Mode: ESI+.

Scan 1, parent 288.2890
Main peaks, 25-100% | 288.290 [precursor]
Other peaks, 0-25% | 101.061 [C5H9O2+ (loss of C12H29N)]; 102.093 [C5H12NO+ (loss of C12H26O)]; 106.086 [C4H12NO2+ (loss of C13H26)]; 173.123; 189.989; 240.234 [C15H30NO+ (loss of C2H8O)]; 242.248 [C15H32NO+ (loss of C2H6O)]; 246.147; 270.280 [C17H36NO+ (loss of H2O)]; 272.263
-> The ion is C17H38NO2+. Confidence 0.95. It comes off at 4.7 min.
Ranked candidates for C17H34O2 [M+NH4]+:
Methyl hexadecanoate, CCCCCCCCCCCCCCCC(=O)OC (0.30)
FA 17:0, CCCCCCCCCCCCCCCCC(=O)O (0.12)
other (0.58)

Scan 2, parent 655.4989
Main peaks, 25-100% | 115.112 [C7H15O+]; 173.153 [C10H21O2+]; 231.195 [C13H27O3+]
Other peaks, 0-25% | 101.097 [C6H13O+]; 116.115; 117.090 [C6H13O2+]; 129.859; 135.101 [C6H15O3+]; 174.156; 175.130; 177.115; 191.164 [C10H23O3+]; 217.143; 232.204; 233.175 [C12H25O4+]; 249.205 [C13H29O4+]; 251.174; 289.238 [C16H33O4+]; 290.244; 291.212 [C22H27+]; 309.222; 347.279 [C19H39O5+]; 367.270; 407.305 [C21H43O7+]; 425.308 [C21H45O8+]; 575.418 [C31H59O9+ (loss of C3H12O2)]; 607.387; 655.495 [precursor]
-> Likely formula C34H70O11 ([M+H]+, ion C34H71O11+). Class: Organooxygen compounds. Confidence 0.95. It comes off at 6.8 min.
Ranked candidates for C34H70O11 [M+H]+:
CCCCOC(C)COC(C)COC(C)COC(C)COC(C)COC(C)COC(C)COC(C)COC(C)COC(C)CO (0.23)
CCCCOCC(C)OCC(C)OCC(C)OCC(C)OCC(C)OCC(C)OCC(C)OCC(C)OCC(C)OCC(C)O (in silico) (0.08)
other (0.69)

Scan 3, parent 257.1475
Main peaks, 25-100% | 111.079 [C7H11O+ (loss of C5H10N2O3)]; 129.067 [C5H9N2O2+ (loss of C7H12O2)]; 257.151 [precursor]
Other peaks, 0-25% | 83.053; 101.073 [C4H9N2O+ (loss of C8H12O3)]; 112.077 [C6H10NO+ (loss of C6H11NO3)]; 113.083; 128.106 [C7H14NO+ (loss of C5H7NO3)]; 130.068; 147.017; 147.077 [C5H11N2O3+ (loss of C7H10O)]; 147.118 [C11H15+ (loss of CH6N2O4)]; 181.116; 185.001; 212.095; 223.105; 223.135; 227.046; 240.129
-> Likely formula C12H20N2O4 ([M+H]+, ion C12H21N2O4+). Class: Carboxylic acids and derivatives. Confidence 0.93. It comes off at 2.8 min.
Ranked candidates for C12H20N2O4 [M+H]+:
N(2)-[(2E)-3-methylhex-2-enoyl]-glutamine, CCCC(C)=CC(=O)NC(CCC(N)=O)C(=O)O (0.30)
other (0.70)

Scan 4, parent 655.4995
Main peaks, 25-100% | 115.111 [C7H15O+]; 173.154 [C10H21O2+]; 231.194 [C13H27O3+]
Other peaks, 0-25% | 116.116; 117.091 [C6H13O2+]; 159.135; 174.155; 175.131 [C9H19O3+]; 176.136; 189.146; 191.166 [C10H23O3+]; 193.058; 231.290; 232.194; 233.174 [C12H25O4+]; 234.177; 249.204 [C13H29O4+]; 251.184 [C12H27O5+]; 289.236 [C16H33O4+]; 291.219; 307.242; 347.276; 349.312; 365.295; 367.271; 425.308; 653.392; 655.499 [precursor]
-> Likely formula C34H70O11 ([M+H]+, ion C34H71O11+). Class: Organooxygen compounds. Confidence 0.96. It comes off at 6.9 min.
Ranked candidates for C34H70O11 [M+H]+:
CCCCOC(C)COC(C)COC(C)COC(C)COC(C)COC(C)COC(C)COC(C)COC(C)COC(C)CO (0.23)
CCCCOCC(C)OCC(C)OCC(C)OCC(C)OCC(C)OCC(C)OCC(C)OCC(C)OCC(C)OCC(C)O (in silico) (0.08)
other (0.69)

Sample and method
Study organism: Homo sapiens
Acquired on: maXis
Material: shirt swab
Time: Week 8
Method: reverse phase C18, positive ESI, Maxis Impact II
Study: Lululemon clothes study
Repository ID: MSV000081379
